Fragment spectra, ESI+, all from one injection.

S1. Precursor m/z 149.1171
59.0493 54 C3H7O+
65.0384 4
73.0647 100 C4H9O+
74.0681 5
84.9597 6
87.0438 4
89.9399 5
90.9029 4
104.0086 8
105.0331 7
113.9399 5
113.9637 4
121.0282 23
122.0189 6
130.9661 8
131.0490 4
131.9298 10
132.0034 23
-> C7H17O3+; most likely C7H16O3 as [M+H]+. No structure assigned. Class: Organooxygen compounds. Observed at 4.4 min.

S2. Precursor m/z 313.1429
91.0540 100 C7H7+
92.0574 3
123.0078 2
123.0437 10 C7H7O2+
149.0230 48 C8H5O3+
233.0448 2
-> Benzyl butyl phthalate, CCCCOC(=O)c1ccccc1C(=O)OCc1ccccc1 or a close isomer (C19H20O4, [M+H]+). Class: Benzene and substituted derivatives. Observed at 4.2 min.
Structure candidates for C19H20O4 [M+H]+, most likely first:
Benzyl butyl phthalate, CCCCOC(=O)c1ccccc1C(=O)OCc1ccccc1, p=47%
none of these, p=53%

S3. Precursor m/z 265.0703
113.0284 6
123.0438 95 C7H7O2+
129.0692 8 C10H9+
145.0645 32 C10H9O+
157.0644 11 C11H9O+
161.0588 10 C10H9O2+
163.0751 25 C10H11O2+
173.0596 72 C11H9O2+
174.0625 6
175.0754 8 C11H11O2+
177.0903 50 C11H13O2+
185.0592 7 C12H9O2+
189.0544 14 C11H9O3+
191.0697 38 C11H11O3+
201.0544 100 C12H9O3+
202.0578 7
219.0641 49 C12H11O4+
229.0491 10 C13H9O4+
-> Ion formula C13H13O6+; adduct and structure open. Observed at 4.4 min.

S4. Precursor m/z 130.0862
55.0543 7 C4H7+
67.0543 3
69.0698 12 C5H9+
70.9418 11
71.0490 11 C4H7O+
73.0647 29 C4H9O+
75.0260 60
83.0853 6
84.0443 10 C4H6NO+
84.0807 100 C5H10N+
88.0756 16 C4H10NO+
88.1120 10
89.0594 11 C4H9O2+
111.0803 7
111.9682 7
113.0228 3
113.9635 27
130.0861 66 C6H12NO2+ (precursor)
-> C6H12NO2+; most likely C6H11NO2 as [M+H]+. No structure assigned. Observed at 4.3 min.

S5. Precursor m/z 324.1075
123.0440 100 C7H7O2+
124.0477 7
139.8634 7
149.0233 15 C8H5O3+
151.0384 7 C8H7O3+
155.0335 15 C7H7O4+
161.0599 55 C10H9O2+
185.0607 7
197.0600 41 C13H9O2+
215.0697 12 C13H11O3+
225.0546 83 C14H9O3+
243.0651 39 C14H11O4+
253.0495 12 C15H9O4+
259.0611 9
261.0750 11 C14H13O5+
271.0600 28 C15H11O5+
308.1126 8
-> Ion formula C15H18NO7+; adduct and structure open. Observed at 4.1 min.

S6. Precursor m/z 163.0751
55.0543 7 C4H7+
57.0701 10
73.0283 5 C3H5O2+
84.9596 22
89.0596 16
100.9568 3
101.9645 5
105.0333 34 C7H5O+
117.0696 13 C9H9+
121.0646 15 C8H9O+
145.0646 100 C10H9O+
146.0683 7
163.0751 41 C10H11O2+ (precursor)
-> Ion formula C10H11O2+; adduct and structure open. May be an in-source fragment. Observed at 4.2 min.

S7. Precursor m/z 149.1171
59.0493 51 C3H7O+
73.0647 100 C4H9O+
74.0680 4
84.9596 6
89.9399 7
90.9031 5
93.0332 3
104.0084 10
105.0332 8
105.9626 3
113.9401 7
113.9639 4
121.0282 25
122.0192 7
130.9662 10
131.0490 5
131.9295 13
132.0033 25
-> C7H17O3+; most likely C7H16O3 as [M+H]+. No structure assigned. Class: Organooxygen compounds. Observed at 4.2 min.

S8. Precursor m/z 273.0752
80.0690 2
107.0491 4
123.0435 6 C7H7O2+
147.0443 3
197.0591 5 C13H9O2+
199.2361 3
225.0541 100 C14H9O3+
226.0022 3
226.0580 11
227.0695 35 C14H11O3+
228.0744 5
237.0550 22 C15H9O3+
243.0644 24 C14H11O4+
245.0440 31 C13H9O5+
246.0487 4
255.0645 94 C15H11O4+
256.0685 13
273.0757 14 C15H13O5+ (precursor)
-> C15H13O5+; most likely C15H12O5 as [M+H]+. No structure assigned. Observed at 4.2 min.
Structure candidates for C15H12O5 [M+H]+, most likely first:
Oc1cc2c(c3c1OCO3)-c1c(O)cccc1C(O)C2, p=20%
Oc1cccc2c1-c1c(cc3c(c1O)OCO3)CC2O, p=12%
Glycinol, Oc1ccc2c(c1)OCC1(O)c3ccc(O)cc3OC21, p=8%
none of these, p=60%

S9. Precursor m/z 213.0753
73.0281 12 C3H5O2+
81.0333 12 C5H5O+
84.9595 16
109.0281 13 C6H5O2+
113.9634 10
125.0594 11 C7H9O2+
125.9859 4
131.9295 22
135.0436 5 C8H7O2+
141.0542 29 C7H9O3+
151.0386 9 C8H7O3+
154.0620 11 C8H10O3+•
154.9666 15
165.0543 9 C9H9O3+
167.0336 100 C8H7O4+
167.0702 13 C9H11O3+
195.0649 52 C10H11O4+
213.0760 9 C10H13O5+ (precursor)
-> C10H13O5+; most likely C10H12O5 as [M+H]+. No structure assigned. Class: Organooxygen compounds. Observed at 4.5 min.

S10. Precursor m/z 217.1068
69.0699 18 C5H9+
83.0490 22 C5H7O+
89.0593 4 C4H9O2+
101.0597 10 C5H9O2+
111.0438 54 C6H7O2+
111.1167 8 C8H15+
114.9837 6
129.0700 7
130.9788 9
132.9946 7
155.0700 100 C8H11O3+
156.0736 6
158.9740 10
173.0806 81 C8H13O4+
174.0841 5
176.9843 13
199.0958 8 C10H15O4+
217.1065 63 C10H17O5+ (precursor)
-> Ion formula C10H17O5+; adduct and structure open. Observed at 4.4 min.

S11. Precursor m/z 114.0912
55.0180 1 C3H3O+
57.0335 1 C3H5O+
67.0543 3 C5H7+
69.0698 11 C5H9+
72.0441 1 C3H6NO+
72.9370 11
73.0648 2 C4H9O+
75.0258 1
79.0541 7 C6H7+
90.9475 1
96.0806 6 C6H10N+
97.0647 6 C6H9O+
114.0912 100 C6H12NO+ (precursor)
-> Ion formula C6H12NO+; adduct and structure open. Observed at 4.1 min.

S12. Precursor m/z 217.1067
55.0543 5 C4H7+
69.0700 13 C5H9+
83.0490 20 C5H7O+
89.0594 6 C4H9O2+
101.0596 11 C5H9O2+
111.0439 53 C6H7O2+
111.1167 7 C8H15+
129.0542 5 C6H9O3+
129.0696 6
130.9789 8
132.9942 7
155.0701 100 C8H11O3+
158.9744 8
173.0807 77 C8H13O4+
174.0840 5
176.9847 10
199.0963 5 C10H15O4+
217.1066 65 C10H17O5+ (precursor)
-> Ion formula C10H17O5+; adduct and structure open. Observed at 4.2 min.

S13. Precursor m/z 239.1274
59.0492 38 C3H7O+
69.0698 3
79.8694 3
80.9713 3
89.0591 5 C4H9O2+
91.0541 7 C7H7+
105.0333 100 C7H5O+
162.9694 5
163.0749 88 C10H11O2+
193.0170 4
221.0831 5
225.8926 4
-> C13H19O4+; most likely C13H18O4 as [M+H]+. No structure assigned. Observed at 4.2 min.
Structure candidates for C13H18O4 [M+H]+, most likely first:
2-[2-(2-methoxyethoxy)ethoxy]-1-phenylethanone, COCCOCCOCC(=O)c1ccccc1, p=14%
1-(2-hydroxypropoxy)propan-2-yl benzoate, CC(O)COCC(C)OC(=O)c1ccccc1, p=9%
none of these, p=77%

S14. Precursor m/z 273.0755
107.0489 45 C7H7O+
119.0490 100 C8H7O+
123.0439 74 C7H7O2+
133.0281 26 C8H5O2+
135.0437 36 C8H7O2+
137.0229 24 C7H5O3+
139.0386 31 C7H7O3+
147.0436 28 C9H7O2+
151.0388 20 C8H7O3+
181.0645 8 C13H9O+
199.0751 24 C13H11O2+
208.9531 19
225.0539 30 C14H9O3+
227.0701 28 C14H11O3+
237.0543 15 C15H9O3+
245.0448 16 C13H9O5+
245.0812 18 C14H13O4+
255.0646 58 C15H11O4+
-> C15H13O5+; most likely C15H12O5 as [M+H]+. No structure assigned. Observed at 4.4 min.

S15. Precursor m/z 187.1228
101.9645 2
144.0804 12 C10H10N+
158.0961 46 C11H12N+
159.0994 4
170.0961 100 C12H12N+
171.0996 8
187.1227 6 C12H15N2+ (precursor)
-> C12H15N2+; most likely C12H14N2 as [M+H]+. No structure assigned. Observed at 4.1 min.
Structure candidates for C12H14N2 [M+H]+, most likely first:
Tetrahydroharman, CC1NCCc2c1[nH]c1ccccc21, p=30%
1-methyl-2,3,4,5-tetrahydro-1H-pyrido[4,3-b]indole, CC1NCCc2[nH]c3ccccc3c21, p=6%
CC1NCCc2c[nH]c3cccc1c23, p=3%
none of these, p=61%

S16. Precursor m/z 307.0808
123.0439 45 C7H7O2+
139.0389 56 C7H7O3+
147.0443 8 C9H7O2+
155.0339 31 C7H7O4+
197.0592 9 C13H9O2+
211.0394 10 C13H7O3+
213.0546 22 C13H9O3+
215.0696 9 C13H11O3+
225.0544 87 C14H9O3+
229.0495 73 C13H9O4+
241.0487 100 C14H9O4+
242.0524 12
243.0648 67 C14H11O4+
245.0448 9 C13H9O5+
247.0603 72 C13H11O5+
255.0654 8
259.0600 39 C14H11O5+
271.0588 43 C15H11O5+
-> Ion formula C15H15O7+; adduct and structure open. Observed at 4.2 min.

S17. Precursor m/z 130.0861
55.0544 15 C4H7+
67.0540 8 C5H7+
69.0697 10 C5H9+
70.9416 10
71.0489 9 C4H7O+
71.9400 7
73.0647 31 C4H9O+
75.0260 52
83.0853 10
84.0442 9 C4H6NO+
84.0807 100 C5H10N+
88.0754 17 C4H10NO+
88.1119 11
89.0594 9 C4H9O2+
111.0804 8
111.9682 8
113.9635 20
130.0860 62 C6H12NO2+ (precursor)
-> C6H12NO2+; most likely C6H11NO2 as [M+H]+. No structure assigned. Observed at 4.1 min.

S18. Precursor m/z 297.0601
123.0073 14
123.0438 100 C7H7O2+
124.0472 3
137.0597 2
141.0181 9 C6H5O4+
147.0438 11 C9H7O2+
149.0231 3
149.0596 3
177.0539 6 C10H9O3+
187.0383 3
205.0501 13 C11H9O4+
215.0333 9 C12H7O4+
233.0448 15 C12H9O5+
-> Ion formula C13H13O8+; adduct and structure open. Observed at 4.3 min.

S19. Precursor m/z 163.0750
55.0543 6 C4H7+
57.0702 10
73.0646 2
75.0258 3
84.9596 21
89.0595 17
100.9566 3
101.9643 7
105.0334 35 C7H5O+
116.9630 2
117.0701 11 C9H9+
119.9751 3
121.0646 23 C8H9O+
121.9575 3
131.0489 3
145.0645 100 C10H9O+
146.0676 11
163.0751 40 C10H11O2+ (precursor)
-> Ion formula C10H11O2+; adduct and structure open. Observed at 4.4 min.

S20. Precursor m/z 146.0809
59.0491 9 C3H7O+
73.0648 7 C4H9O+
75.0259 5
82.0651 15 C5H8N+
85.0283 5 C4H5O2+
96.9606 12
100.0756 95 C5H10NO+
101.0593 4 C5H9O2+
103.9553 10
104.0083 11
105.9537 16
117.0696 13
122.0189 12
123.9645 4
124.0150 14
126.9718 5
128.9509 22
146.0809 100 C6H12NO3+ (precursor)
-> C6H12NO3+; most likely C6H11NO3 as [M+H]+. No structure assigned. Class: Carboxylic acids and derivatives. Observed at 4.4 min.

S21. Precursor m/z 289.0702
107.0491 22 C7H7O+
119.0854 39
121.0646 48 C8H9O+
123.0439 19 C7H7O2+
133.0282 7 C8H5O2+
135.0437 31 C8H7O2+
139.0389 23 C7H7O3+
151.0387 8 C8H7O3+
161.0597 7 C10H9O2+
163.0384 8 C9H7O3+
179.0335 7 C9H7O4+
197.0593 9 C13H9O2+
225.0544 17 C14H9O3+
241.0489 20 C14H9O4+
243.0664 6
245.0439 100 C13H9O5+
253.0497 7 C15H9O4+
271.0596 8 C15H11O5+
-> C15H13O6+; most likely C15H12O6 as [M+H]+. No structure assigned. Observed at 4.3 min.

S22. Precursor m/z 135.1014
59.0491 2
73.0647 100 C4H9O+
74.0678 4
89.0596 21 C4H9O2+
117.0908 3
118.0317 3
-> Ion formula C6H15O3+; adduct and structure open. Class: Organooxygen compounds. Observed at 4.4 min.

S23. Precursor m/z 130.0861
55.0544 11 C4H7+
67.0541 6 C5H7+
69.0699 16 C5H9+
70.9417 10
71.0491 14 C4H7O+
73.0647 32 C4H9O+
75.0260 50
83.0853 8
84.0444 10 C4H6NO+
84.0807 100 C5H10N+
85.0646 7 C5H9O+
88.0755 19 C4H10NO+
88.1119 10
89.0596 10 C4H9O2+
93.0366 7
111.9681 8
113.9635 22
130.0860 65 C6H12NO2+ (precursor)
-> C6H12NO2+; most likely C6H11NO2 as [M+H]+. No structure assigned. Observed at 4.4 min.

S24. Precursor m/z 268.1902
98.9841 29
134.0452 5
167.0693 6 C9H11O3+
177.0913 63
195.1015 100 C11H15O3+
196.1061 7
-> Ion formula C15H26NO3+; adduct and structure open. Observed at 4.2 min.

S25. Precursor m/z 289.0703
107.0492 21 C7H7O+
111.0439 10 C6H7O2+
119.0854 39
121.0647 62 C8H9O+
123.0438 25 C7H7O2+
133.0284 8 C8H5O2+
135.0438 53 C8H7O2+
135.0802 8
139.0386 30 C7H7O3+
151.0383 16 C8H7O3+
161.0596 7 C10H9O2+
163.0391 25 C9H7O3+
179.0339 6 C9H7O4+
197.0596 17 C13H9O2+
215.0688 6
225.0544 17 C14H9O3+
245.0441 100 C13H9O5+
271.0605 10 C15H11O5+
-> C15H13O6+; most likely C15H12O6 as [M+H]+. No structure assigned. Observed at 4.1 min.

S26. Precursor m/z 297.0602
84.0500 2
115.8366 3
123.0078 13
123.0439 100 C7H7O2+
125.0239 3
141.0183 5 C6H5O4+
144.9621 2
147.0446 4
149.0228 4
158.9750 2
177.0550 3
187.0391 3
189.0548 6 C11H9O3+
205.0498 15 C11H9O4+
215.0341 5 C12H7O4+
217.0492 5 C12H9O4+
233.0444 18 C12H9O5+
281.0495 3
-> Ion formula C13H13O8+; adduct and structure open. Observed at 4.1 min.

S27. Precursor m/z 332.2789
91.0537 2 C7H7+
98.9840 1
123.0436 1
149.0591 7
151.0389 8
237.2209 1
278.2470 2 C18H32NO+
296.2577 21 C18H34NO2+
314.2326 1
314.2679 28 C18H36NO3+
315.2706 1
332.2785 100 C18H38NO4+ (precursor)
-> C18H38NO4+; most likely C18H37NO4 as [M+H]+. No structure assigned. Observed at 4.1 min.

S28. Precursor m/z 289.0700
107.0490 29 C7H7O+
119.0854 69
121.0644 56 C8H9O+
123.0441 31 C7H7O2+
133.0285 21 C8H5O2+
135.0437 47 C8H7O2+
135.0806 13
139.0388 100 C7H7O3+
151.0387 12 C8H7O3+
163.0383 43 C9H7O3+
197.0602 26 C13H9O2+
203.9945 23
225.0545 29 C14H9O3+
225.9563 23
241.0484 27 C14H9O4+
243.0652 20 C14H11O4+
245.0438 61 C13H9O5+
271.0598 27 C15H11O5+
-> C15H13O6+; most likely C15H12O6 as [M+H]+. No structure assigned. Observed at 4.5 min.

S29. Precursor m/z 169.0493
81.0698 11 C6H9+
93.0698 34
95.0851 8
105.0697 7
107.0853 30
107.9594 11
109.0282 36 C6H5O2+
109.0647 8
109.1009 12
123.1165 15
126.0310 12 C6H6O3+•
128.9504 21
133.1008 19
141.0544 100 C7H9O3+
151.0391 12 C8H7O3+
151.1112 7
154.0257 8
169.0492 66 C8H9O4+ (precursor)
-> C8H9O4+; most likely C8H8O4 as [M+H]+. No structure assigned. Observed at 4.4 min.
Structure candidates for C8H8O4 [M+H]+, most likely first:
2,6-Dimethoxyquinone, COC1=CC(=O)C=C(OC)C1=O, p=16%
2,5-Dimethoxy-1,4-benzoquinone, COC1=CC(=O)C(OC)=CC1=O, p=10%
4,5-dimethoxycyclohexa-3,5-diene-1,2-dione, COC1=CC(=O)C(=O)C=C1OC, p=4%
3,5-dimethoxycyclohexa-3,5-diene-1,2-dione, COC1=CC(=O)C(=O)C(OC)=C1, p=4%
none of these, p=66%

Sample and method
Organisms in the study include: Aspergillaceae sp., Meruliaceae sp.
MS platform: Q Exactive Plus
Extract: 50/50 methanol/water
Material: unwetted wood shavings
Data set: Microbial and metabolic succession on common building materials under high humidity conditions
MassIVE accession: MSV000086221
